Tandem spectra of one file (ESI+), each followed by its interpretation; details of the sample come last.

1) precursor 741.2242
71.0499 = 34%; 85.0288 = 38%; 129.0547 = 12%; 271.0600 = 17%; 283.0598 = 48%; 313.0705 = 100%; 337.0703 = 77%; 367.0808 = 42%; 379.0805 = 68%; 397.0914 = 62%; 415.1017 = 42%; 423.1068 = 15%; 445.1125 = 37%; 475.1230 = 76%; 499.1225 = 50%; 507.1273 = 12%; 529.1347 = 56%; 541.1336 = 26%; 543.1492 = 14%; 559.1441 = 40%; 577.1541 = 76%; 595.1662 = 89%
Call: Ion C33H41O19+, likely [M+H]+ of C33H40O19; structure open. Likely class: Flavonoids. (p = 0.98). It comes off at 116 s.
Peak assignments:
595.1662: C27H31O15+
577.1541: C27H29O14+
559.1441: C27H27O13+
543.1492: C27H27O12+
529.1347: C26H25O12+
499.1225: C25H23O11+
475.1230: C23H23O11+
445.1125: C22H21O10+
423.1068: C23H19O8+
415.1017: C21H19O9+
397.0914: C21H17O8+
379.0805: C21H15O7+
367.0808: C20H15O7+
337.0703: C19H13O6+
313.0705: C17H13O6+
283.0598: C16H11O5+
271.0600: C15H11O5+
129.0547: C6H9O3+
85.0288: C4H5O2+
71.0499: C4H7O+

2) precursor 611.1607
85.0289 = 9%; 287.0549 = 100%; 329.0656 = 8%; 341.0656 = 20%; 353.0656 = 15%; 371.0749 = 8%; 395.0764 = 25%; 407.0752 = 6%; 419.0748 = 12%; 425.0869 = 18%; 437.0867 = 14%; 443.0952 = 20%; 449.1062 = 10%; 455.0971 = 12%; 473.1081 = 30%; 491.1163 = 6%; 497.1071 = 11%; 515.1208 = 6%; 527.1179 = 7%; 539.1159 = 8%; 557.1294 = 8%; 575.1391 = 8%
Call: Composition C27H31O16+; not identified further. (p = 1.00). It comes off at 117 s.
Peak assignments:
575.1391: C27H27O14+ (loss of 2 H2O)
557.1294: C27H25O13+ (loss of 3 H2O)
527.1179: C26H23O12+ (loss of CH8O4)
515.1208: C25H23O12+ (loss of C2H8O4)
497.1071: C25H21O11+
491.1163: C23H23O12+
473.1081: C23H21O11+
449.1062: C21H21O11+
371.0749: C19H15O8+
353.0656: C19H13O7+
341.0656: C18H13O7+
329.0656: C17H13O7+
287.0549: C15H11O6+
85.0289: C4H5O2+

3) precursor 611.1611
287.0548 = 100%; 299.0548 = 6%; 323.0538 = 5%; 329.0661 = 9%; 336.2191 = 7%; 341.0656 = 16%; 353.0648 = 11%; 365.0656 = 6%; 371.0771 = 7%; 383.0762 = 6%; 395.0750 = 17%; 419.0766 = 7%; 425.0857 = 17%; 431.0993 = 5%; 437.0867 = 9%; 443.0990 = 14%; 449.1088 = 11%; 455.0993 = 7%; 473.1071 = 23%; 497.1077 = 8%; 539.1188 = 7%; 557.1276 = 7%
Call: Composition C27H31O16+; not identified further. (p = 1.00). It comes off at 118 s.
Peak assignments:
557.1276: C27H25O13+ (loss of 3 H2O)
539.1188: C27H23O12+ (loss of H8O4)
497.1077: C25H21O11+
473.1071: C23H21O11+
449.1088: C21H21O11+
443.0990: C22H19O10+
431.0993: C21H19O10+
383.0762: C20H15O8+
371.0771: C19H15O8+
353.0648: C19H13O7+
341.0656: C18H13O7+
329.0661: C17H13O7+
323.0538: C18H11O6+
299.0548: C16H11O6+
287.0548: C15H11O6+

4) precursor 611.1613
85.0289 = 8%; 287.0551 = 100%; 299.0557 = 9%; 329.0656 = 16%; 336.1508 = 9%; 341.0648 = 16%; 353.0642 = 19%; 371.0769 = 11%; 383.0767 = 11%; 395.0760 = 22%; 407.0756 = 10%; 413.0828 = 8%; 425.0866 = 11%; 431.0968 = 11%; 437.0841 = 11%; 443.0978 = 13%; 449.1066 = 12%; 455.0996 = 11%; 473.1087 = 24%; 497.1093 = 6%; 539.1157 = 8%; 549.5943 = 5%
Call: Composition C27H31O16+; not identified further. (p = 1.00). It comes off at 118 s.
Peak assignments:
497.1093: C25H21O11+
473.1087: C23H21O11+
449.1066: C21H21O11+
443.0978: C22H19O10+
431.0968: C21H19O10+
383.0767: C20H15O8+
371.0769: C19H15O8+
353.0642: C19H13O7+
341.0648: C18H13O7+
329.0656: C17H13O7+
299.0557: C16H11O6+
287.0551: C15H11O6+
85.0289: C4H5O2+

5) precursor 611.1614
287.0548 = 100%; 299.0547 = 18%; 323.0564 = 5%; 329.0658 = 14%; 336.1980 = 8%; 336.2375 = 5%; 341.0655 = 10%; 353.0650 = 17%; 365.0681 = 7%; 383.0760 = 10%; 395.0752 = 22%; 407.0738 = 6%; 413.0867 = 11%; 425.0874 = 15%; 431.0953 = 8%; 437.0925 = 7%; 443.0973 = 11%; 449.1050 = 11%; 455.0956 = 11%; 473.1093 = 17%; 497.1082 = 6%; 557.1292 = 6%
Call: Composition C27H31O16+; not identified further. (p = 1.00). It comes off at 119 s.
Peak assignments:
557.1292: C27H25O13+ (loss of 3 H2O)
497.1082: C25H21O11+
473.1093: C23H21O11+
443.0973: C22H19O10+
437.0925: C16H21O14+
413.0867: C21H17O9+
383.0760: C20H15O8+
353.0650: C19H13O7+
341.0655: C18H13O7+
329.0658: C17H13O7+
323.0564: C18H11O6+
299.0547: C16H11O6+
287.0548: C15H11O6+

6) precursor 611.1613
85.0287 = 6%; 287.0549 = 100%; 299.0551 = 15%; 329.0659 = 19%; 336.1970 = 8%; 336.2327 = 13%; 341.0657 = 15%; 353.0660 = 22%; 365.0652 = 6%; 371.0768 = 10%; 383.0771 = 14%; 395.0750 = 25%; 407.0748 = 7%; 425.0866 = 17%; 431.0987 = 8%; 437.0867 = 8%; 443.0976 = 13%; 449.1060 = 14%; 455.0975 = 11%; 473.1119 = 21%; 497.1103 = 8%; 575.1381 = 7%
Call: Composition C27H31O16+; not identified further. (p = 1.00). It comes off at 120 s.
Peak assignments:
575.1381: C27H27O14+ (loss of 2 H2O)
497.1103: C25H21O11+
473.1119: C16H25O16+
449.1060: C21H21O11+
443.0976: C22H19O10+
431.0987: C21H19O10+
383.0771: C20H15O8+
371.0768: C19H15O8+
353.0660: C19H13O7+
341.0657: C18H13O7+
329.0659: C17H13O7+
299.0551: C16H11O6+
287.0549: C15H11O6+
85.0287: C4H5O2+

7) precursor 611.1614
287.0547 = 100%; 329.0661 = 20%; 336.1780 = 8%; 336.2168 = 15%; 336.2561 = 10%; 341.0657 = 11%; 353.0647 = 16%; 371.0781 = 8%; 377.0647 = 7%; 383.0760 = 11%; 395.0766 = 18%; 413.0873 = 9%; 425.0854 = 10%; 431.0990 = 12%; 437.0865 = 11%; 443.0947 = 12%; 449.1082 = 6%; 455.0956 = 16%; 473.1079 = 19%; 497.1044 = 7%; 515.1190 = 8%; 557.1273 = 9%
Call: Composition C27H31O16+; not identified further. (p = 1.00). It comes off at 120 s.
Peak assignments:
557.1273: C27H25O13+ (loss of 3 H2O)
515.1190: C25H23O12+ (loss of C2H8O4)
473.1079: C23H21O11+
449.1082: C21H21O11+
431.0990: C21H19O10+
413.0873: C21H17O9+
383.0760: C20H15O8+
371.0781: C19H15O8+
353.0647: C19H13O7+
341.0657: C18H13O7+
329.0661: C17H13O7+
287.0547: C15H11O6+

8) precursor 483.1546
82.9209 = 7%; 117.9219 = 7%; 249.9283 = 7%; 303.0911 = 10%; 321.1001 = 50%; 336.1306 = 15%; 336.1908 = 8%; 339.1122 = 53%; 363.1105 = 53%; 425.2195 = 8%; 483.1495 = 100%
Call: Unknown. It comes off at 201 s.

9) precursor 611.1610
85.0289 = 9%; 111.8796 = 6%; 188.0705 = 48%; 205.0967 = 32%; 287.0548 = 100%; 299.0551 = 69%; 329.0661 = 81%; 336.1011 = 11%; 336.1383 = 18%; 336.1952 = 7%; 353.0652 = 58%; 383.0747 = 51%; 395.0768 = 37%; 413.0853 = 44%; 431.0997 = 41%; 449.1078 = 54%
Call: Composition C27H31O16+; not identified further. (p = 1.00). It comes off at 202 s.
Peak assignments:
449.1078: C21H21O11+
431.0997: C21H19O10+
413.0853: C21H17O9+
383.0747: C20H15O8+
353.0652: C19H13O7+
336.1011: C20H16O5+•
329.0661: C17H13O7+
299.0551: C16H11O6+
287.0548: C15H11O6+
85.0289: C4H5O2+

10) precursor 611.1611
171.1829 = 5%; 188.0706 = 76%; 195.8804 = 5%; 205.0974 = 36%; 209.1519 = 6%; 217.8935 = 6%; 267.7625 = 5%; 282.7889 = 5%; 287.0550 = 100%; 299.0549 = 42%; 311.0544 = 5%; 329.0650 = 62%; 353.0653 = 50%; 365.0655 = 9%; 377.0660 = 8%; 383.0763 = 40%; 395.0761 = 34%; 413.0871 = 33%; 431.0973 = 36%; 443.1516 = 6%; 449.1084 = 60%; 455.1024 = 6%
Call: Composition C27H31O16+; not identified further. (p = 1.00). It comes off at 203 s.
Peak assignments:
455.1024: C16H23O15+
449.1084: C21H21O11+
431.0973: C21H19O10+
413.0871: C21H17O9+
383.0763: C20H15O8+
353.0653: C19H13O7+
329.0650: C17H13O7+
311.0544: C17H11O6+
299.0549: C16H11O6+
287.0550: C15H11O6+

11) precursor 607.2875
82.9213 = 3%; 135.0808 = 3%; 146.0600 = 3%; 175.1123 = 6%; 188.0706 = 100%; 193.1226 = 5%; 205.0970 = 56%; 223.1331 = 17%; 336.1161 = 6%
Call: Not annotated. It comes off at 203 s.

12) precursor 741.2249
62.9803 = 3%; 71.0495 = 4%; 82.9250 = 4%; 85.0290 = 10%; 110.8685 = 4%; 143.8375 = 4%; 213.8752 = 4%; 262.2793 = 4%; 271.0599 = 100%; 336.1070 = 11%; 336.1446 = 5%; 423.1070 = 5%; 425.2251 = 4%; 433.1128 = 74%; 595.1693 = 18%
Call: Ion C33H41O19+, likely [M+H]+ of C33H40O19; structure open. (p = 0.95). It comes off at 203 s.
Peak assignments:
595.1693: C27H31O15+
433.1128: C21H21O10+
423.1070: C23H19O8+
336.1070: C13H20O10+•
271.0599: C15H11O5+
85.0290: C4H5O2+
71.0495: C4H7O+

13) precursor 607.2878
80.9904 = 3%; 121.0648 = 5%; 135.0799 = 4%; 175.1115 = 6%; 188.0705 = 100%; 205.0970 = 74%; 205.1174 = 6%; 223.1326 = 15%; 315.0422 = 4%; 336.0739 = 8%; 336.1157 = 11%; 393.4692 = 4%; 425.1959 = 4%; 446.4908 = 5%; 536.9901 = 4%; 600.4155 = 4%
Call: Unassigned. It comes off at 204 s.

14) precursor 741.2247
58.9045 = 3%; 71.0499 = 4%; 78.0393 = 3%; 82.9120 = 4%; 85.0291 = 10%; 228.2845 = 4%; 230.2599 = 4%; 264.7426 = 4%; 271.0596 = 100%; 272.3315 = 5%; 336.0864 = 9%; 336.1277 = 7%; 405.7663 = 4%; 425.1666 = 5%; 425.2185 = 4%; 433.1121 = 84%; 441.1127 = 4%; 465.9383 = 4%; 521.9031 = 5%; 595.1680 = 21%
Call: Ion C33H41O19+, likely [M+H]+ of C33H40O19; structure open. (p = 0.94). It comes off at 204 s.
Peak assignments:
595.1680: C27H31O15+
433.1121: C21H21O10+
425.2185: C22H33O8+
425.1666: C17H29O12+
271.0596: C15H11O5+
85.0291: C4H5O2+
71.0499: C4H7O+

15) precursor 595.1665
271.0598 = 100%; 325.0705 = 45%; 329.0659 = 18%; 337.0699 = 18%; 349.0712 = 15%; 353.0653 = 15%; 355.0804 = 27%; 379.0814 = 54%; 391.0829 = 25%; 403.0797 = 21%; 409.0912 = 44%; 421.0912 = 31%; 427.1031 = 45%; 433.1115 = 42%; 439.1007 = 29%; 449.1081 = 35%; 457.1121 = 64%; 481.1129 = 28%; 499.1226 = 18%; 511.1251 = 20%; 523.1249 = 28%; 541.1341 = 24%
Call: Composition C27H31O15+; not identified further. (p = 1.00). It comes off at 204 s.
Peak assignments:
541.1341: C27H25O12+ (loss of 3 H2O)
523.1249: C27H23O11+ (loss of H8O4)
511.1251: C26H23O11+ (loss of CH8O4)
499.1226: C25H23O11+ (loss of C2H8O4)
481.1129: C25H21O10+
457.1121: C23H21O10+
449.1081: C21H21O11+
433.1115: C21H21O10+
427.1031: C22H19O9+
355.0804: C19H15O7+
353.0653: C19H13O7+
337.0699: C19H13O6+
329.0659: C17H13O7+
325.0705: C18H13O6+
271.0598: C15H11O5+

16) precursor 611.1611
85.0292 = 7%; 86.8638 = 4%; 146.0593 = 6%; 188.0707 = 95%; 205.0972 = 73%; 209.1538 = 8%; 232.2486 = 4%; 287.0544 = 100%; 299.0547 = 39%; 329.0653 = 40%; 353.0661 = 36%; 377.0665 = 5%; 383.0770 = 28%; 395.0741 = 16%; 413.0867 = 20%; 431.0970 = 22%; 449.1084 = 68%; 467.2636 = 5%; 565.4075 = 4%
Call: Composition C27H31O16+; not identified further. (p = 1.00). It comes off at 204 s.
Peak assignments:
449.1084: C21H21O11+
431.0970: C21H19O10+
413.0867: C21H17O9+
383.0770: C20H15O8+
353.0661: C19H13O7+
329.0653: C17H13O7+
299.0547: C16H11O6+
287.0544: C15H11O6+
209.1538: C13H21O2+
85.0292: C4H5O2+

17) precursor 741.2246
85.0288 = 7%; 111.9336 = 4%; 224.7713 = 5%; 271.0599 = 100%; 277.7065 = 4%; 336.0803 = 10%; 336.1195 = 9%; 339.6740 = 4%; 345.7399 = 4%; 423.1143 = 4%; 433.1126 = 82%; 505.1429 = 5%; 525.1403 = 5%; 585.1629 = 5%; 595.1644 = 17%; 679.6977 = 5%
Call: Ion C33H41O19+, likely [M+H]+ of C33H40O19; structure open. (p = 0.94). It comes off at 204 s.
Peak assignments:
595.1644: C27H31O15+
505.1429: C17H29O17+
433.1126: C21H21O10+
423.1143: C16H23O13+
271.0599: C15H11O5+
85.0288: C4H5O2+

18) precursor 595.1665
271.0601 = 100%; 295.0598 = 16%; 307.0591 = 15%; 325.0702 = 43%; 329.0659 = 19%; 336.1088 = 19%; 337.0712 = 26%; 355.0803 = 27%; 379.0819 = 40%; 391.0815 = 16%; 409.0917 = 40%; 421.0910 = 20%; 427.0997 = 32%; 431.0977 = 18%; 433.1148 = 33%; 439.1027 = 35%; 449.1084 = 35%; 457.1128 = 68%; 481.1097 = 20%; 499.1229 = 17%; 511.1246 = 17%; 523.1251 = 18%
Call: Composition C27H31O15+; not identified further. (p = 1.00). It comes off at 205 s.
Peak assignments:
523.1251: C27H23O11+ (loss of H8O4)
511.1246: C26H23O11+ (loss of CH8O4)
499.1229: C25H23O11+ (loss of C2H8O4)
457.1128: C23H21O10+
449.1084: C21H21O11+
433.1148: C21H21O10+
431.0977: C21H19O10+
355.0803: C19H15O7+
337.0712: C19H13O6+
329.0659: C17H13O7+
325.0702: C18H13O6+
307.0591: C18H11O5+
295.0598: C17H11O5+
271.0601: C15H11O5+

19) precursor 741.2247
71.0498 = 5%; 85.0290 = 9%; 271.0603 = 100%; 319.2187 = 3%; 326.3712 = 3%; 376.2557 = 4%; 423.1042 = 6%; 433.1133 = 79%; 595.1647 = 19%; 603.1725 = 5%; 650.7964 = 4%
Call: Ion C33H41O19+, likely [M+H]+ of C33H40O19; structure open. (p = 0.96). It comes off at 205 s.
Peak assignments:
603.1725: C29H31O14+
595.1647: C27H31O15+
433.1133: C21H21O10+
271.0603: C15H11O5+
85.0290: C4H5O2+
71.0498: C4H7O+

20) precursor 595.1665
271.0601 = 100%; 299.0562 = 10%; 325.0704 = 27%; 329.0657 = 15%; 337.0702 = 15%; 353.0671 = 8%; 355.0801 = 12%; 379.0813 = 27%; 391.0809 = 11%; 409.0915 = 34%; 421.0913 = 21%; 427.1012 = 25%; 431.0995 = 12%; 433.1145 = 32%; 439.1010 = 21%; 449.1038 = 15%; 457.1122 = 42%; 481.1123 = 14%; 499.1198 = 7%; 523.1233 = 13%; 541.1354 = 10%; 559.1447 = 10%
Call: Composition C27H31O15+; not identified further. (p = 1.00). It comes off at 206 s.
Peak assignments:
559.1447: C27H27O13+ (loss of 2 H2O)
541.1354: C27H25O12+ (loss of 3 H2O)
523.1233: C27H23O11+ (loss of H8O4)
481.1123: C25H21O10+
457.1122: C23H21O10+
433.1145: C21H21O10+
431.0995: C21H19O10+
427.1012: C22H19O9+
355.0801: C19H15O7+
353.0671: C19H13O7+
337.0702: C19H13O6+
329.0657: C17H13O7+
325.0704: C18H13O6+
299.0562: C16H11O6+
271.0601: C15H11O5+

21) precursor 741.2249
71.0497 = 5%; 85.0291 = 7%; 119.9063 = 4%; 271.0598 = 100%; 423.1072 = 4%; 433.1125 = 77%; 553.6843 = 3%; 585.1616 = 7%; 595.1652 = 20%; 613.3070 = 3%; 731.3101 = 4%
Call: Ion C33H41O19+, likely [M+H]+ of C33H40O19; structure open. (p = 0.96). It comes off at 206 s.
Peak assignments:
595.1652: C27H31O15+
433.1125: C21H21O10+
271.0598: C15H11O5+
85.0291: C4H5O2+
71.0497: C4H7O+

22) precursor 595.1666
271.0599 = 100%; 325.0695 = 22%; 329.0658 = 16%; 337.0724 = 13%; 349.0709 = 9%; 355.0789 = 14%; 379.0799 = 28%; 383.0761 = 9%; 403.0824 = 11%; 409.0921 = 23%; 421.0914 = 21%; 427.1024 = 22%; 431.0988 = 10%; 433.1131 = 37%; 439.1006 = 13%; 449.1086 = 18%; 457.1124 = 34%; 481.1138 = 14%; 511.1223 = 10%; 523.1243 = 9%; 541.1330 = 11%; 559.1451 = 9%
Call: Composition C27H31O15+; not identified further. (p = 1.00). It comes off at 206 s.
Peak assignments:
559.1451: C27H27O13+ (loss of 2 H2O)
541.1330: C27H25O12+ (loss of 3 H2O)
523.1243: C27H23O11+ (loss of H8O4)
511.1223: C26H23O11+ (loss of CH8O4)
481.1138: C25H21O10+
457.1124: C23H21O10+
449.1086: C21H21O11+
433.1131: C21H21O10+
431.0988: C21H19O10+
427.1024: C22H19O9+
383.0761: C20H15O8+
337.0724: C19H13O6+
329.0658: C17H13O7+
325.0695: C18H13O6+
271.0599: C15H11O5+

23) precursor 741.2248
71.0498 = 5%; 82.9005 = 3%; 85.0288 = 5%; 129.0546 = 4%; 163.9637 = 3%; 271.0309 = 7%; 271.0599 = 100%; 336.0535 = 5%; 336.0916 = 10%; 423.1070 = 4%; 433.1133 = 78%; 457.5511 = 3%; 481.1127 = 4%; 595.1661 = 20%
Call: Ion C33H41O19+, likely [M+H]+ of C33H40O19; structure open. (p = 0.95). It comes off at 207 s.
Peak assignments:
595.1661: C27H31O15+
433.1133: C21H21O10+
423.1070: C23H19O8+
271.0599: C15H11O5+
271.0309: C7H11O11+
85.0288: C4H5O2+
71.0498: C4H7O+

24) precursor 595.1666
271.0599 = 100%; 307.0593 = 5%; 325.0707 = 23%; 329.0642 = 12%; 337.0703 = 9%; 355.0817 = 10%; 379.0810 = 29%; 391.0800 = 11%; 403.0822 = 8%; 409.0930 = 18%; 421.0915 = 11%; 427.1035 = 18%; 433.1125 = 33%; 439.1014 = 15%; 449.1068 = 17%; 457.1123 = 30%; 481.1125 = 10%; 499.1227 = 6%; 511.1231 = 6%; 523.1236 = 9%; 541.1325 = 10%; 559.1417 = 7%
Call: Composition C27H31O15+; not identified further. (p = 1.00). It comes off at 207 s.
Peak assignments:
541.1325: C27H25O12+ (loss of 3 H2O)
523.1236: C27H23O11+ (loss of H8O4)
511.1231: C26H23O11+ (loss of CH8O4)
499.1227: C25H23O11+ (loss of C2H8O4)
481.1125: C25H21O10+
457.1123: C23H21O10+
449.1068: C21H21O11+
433.1125: C21H21O10+
427.1035: C22H19O9+
355.0817: C19H15O7+
337.0703: C19H13O6+
329.0642: C17H13O7+
325.0707: C18H13O6+
307.0593: C18H11O5+
271.0599: C15H11O5+

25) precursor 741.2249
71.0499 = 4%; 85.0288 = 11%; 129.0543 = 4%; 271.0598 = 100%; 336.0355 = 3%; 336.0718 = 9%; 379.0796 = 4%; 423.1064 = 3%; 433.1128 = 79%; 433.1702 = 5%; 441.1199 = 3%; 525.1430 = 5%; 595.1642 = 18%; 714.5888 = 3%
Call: Ion C33H41O19+, likely [M+H]+ of C33H40O19; structure open. (p = 0.95). It comes off at 207 s.
Peak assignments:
595.1642: C27H31O15+
525.1430: C20H29O16+
433.1702: C19H29O11+
433.1128: C21H21O10+
271.0598: C15H11O5+
85.0288: C4H5O2+
71.0499: C4H7O+

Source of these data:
Species: Senna hebecarpa
Instrument: Orbitrap Fusion
Run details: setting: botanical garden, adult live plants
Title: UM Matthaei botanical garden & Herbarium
Tags: Plant peptides
Accession: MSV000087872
